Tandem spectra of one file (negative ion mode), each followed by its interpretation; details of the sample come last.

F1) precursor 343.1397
strong (>30%): 163.0603 [C6H11O5-] 297.1344 [C15H21O6-]
medium (5-30%): 71.0125 73.0283 85.0282 101.0231
weak (<5%): 97.0285 113.0230 131.0345 282.0858
ID: Ion formula C16H23O8-; adduct and structure open. This ion alone may not settle the call. (p = 0.96). Eluted at 0.5 min. Collision energy 30.

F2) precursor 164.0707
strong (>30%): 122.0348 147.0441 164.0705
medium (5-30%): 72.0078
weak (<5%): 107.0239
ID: No annotation. Eluted at 0.5 min. Collision energy 30.

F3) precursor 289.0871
strong (>30%): 270.0688 [C19H10O2-•] 271.0766 [C19H11O2-] 289.0871 [precursor]
medium (5-30%): 93.0332 241.0658
weak (<5%): 112.9846 243.0810 [C18H11O-]
ID: Tentative composition C19H13O3-. (p = 0.63). Eluted at 0.6 min. Collision energy 30.

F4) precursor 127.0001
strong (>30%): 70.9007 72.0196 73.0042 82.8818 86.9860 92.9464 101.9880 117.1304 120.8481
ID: Unassigned. Eluted at 1.0 min. Collision energy 30.

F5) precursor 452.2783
strong (>30%): 255.2329 [C16H31O2-]
medium (5-30%): 196.0376 [C5H11NO5P-] 452.2780 [precursor]
weak (<5%): 78.9577 140.0106
ID: LPE 16:0, C21H44NO7P, [M-H]-; lysophosphatidylethanolamine by its class-specific fragments. Eluted at 1.3 min. Collision energy 30.

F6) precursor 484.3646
strong (>30%): 281.2488 [C18H33O2-]
weak (<5%): 281.2842
ID: Ion formula C27H50NO6-; adduct and structure open. (p = 0.93). Eluted at 1.4 min. Collision energy 30.

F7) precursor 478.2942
strong (>30%): 281.2486 [C18H33O2-]
medium (5-30%): 196.0375 [C5H11NO5P-] 478.2937 [precursor]
weak (<5%): 78.9576 140.0103 214.0476
ID: Fragments are those of a lysophosphatidylethanolamine. Mass fits LPE 18:1, C23H46NO7P, as [M-H]-. Eluted at 1.5 min. Collision energy 30.

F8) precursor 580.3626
strong (>30%): 281.2487 [C18H33O2-] 506.3254 [C25H49NO7P-]
medium (5-30%): 224.0686 [C7H15NO5P-]
weak (<5%): 78.9578 152.9952 242.0798
ID: Ion formula C28H55NO9P-; adduct and structure open. (p = 1.00). Eluted at 1.5 min. Collision energy 30.

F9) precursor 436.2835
strong (>30%): 78.9578 196.0375 [C5H11NO5P-] 436.2837 [precursor]
medium (5-30%): 140.0107 239.2380 [C16H31O-]
weak (<5%): 109.0678 122.0005 [C2H5NO3P-] 152.9943 375.2305 [C19H36O5P-]
ID: Ion formula C21H43NO6P-; adduct and structure open. (p = 1.00). Eluted at 1.6 min. Collision energy 30.

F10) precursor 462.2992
strong (>30%): 78.9577 196.0374 [C5H11NO5P-] 462.2991 [precursor]
medium (5-30%): 140.0107 265.2539 [C18H33O-] 401.2465 [C21H38O5P-]
weak (<5%): 121.9998 152.9945 196.0165
ID: Ion formula C23H45NO6P-; adduct and structure open. (p = 1.00). Eluted at 1.7 min. Collision energy 30.

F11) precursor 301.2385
strong (>30%): 255.2330 [C16H31O2-]
weak (<5%): 102.1145 239.1422
ID: Ion formula C17H33O4-; adduct and structure open. Class: Fatty Acyls. (p = 1.00). Eluted at 2.3 min. Collision energy 30.

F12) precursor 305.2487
strong (>30%): 305.2487 [precursor]
weak (<5%): 233.2255 261.2587 [C19H33-] 287.2385 [C20H31O-]
ID: C20H33O2-; most likely C20H34O2 as [M-H]-. No structure assigned. (p = 0.99). Eluted at 2.3 min. Collision energy 30.

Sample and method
Source: Homo sapiens
Mass spectrometer: Thermo Q Exactive HF hybrid Orbitrap
Preparation in this study: Cells extracted with methanol/MTBE; reversed-phase CSH C18 UHPLC with Q Exactive HF Orbitrap, positive and negative ESI; MS-DIAL processing.
Sample: mass range: lowmz; material: iPSC-derived cardiomyocytes; method: reversed phase C18, negative mode; time: 12 days; genotype: HADHA mutant; treatment: fatty acid supplementation
Dataset: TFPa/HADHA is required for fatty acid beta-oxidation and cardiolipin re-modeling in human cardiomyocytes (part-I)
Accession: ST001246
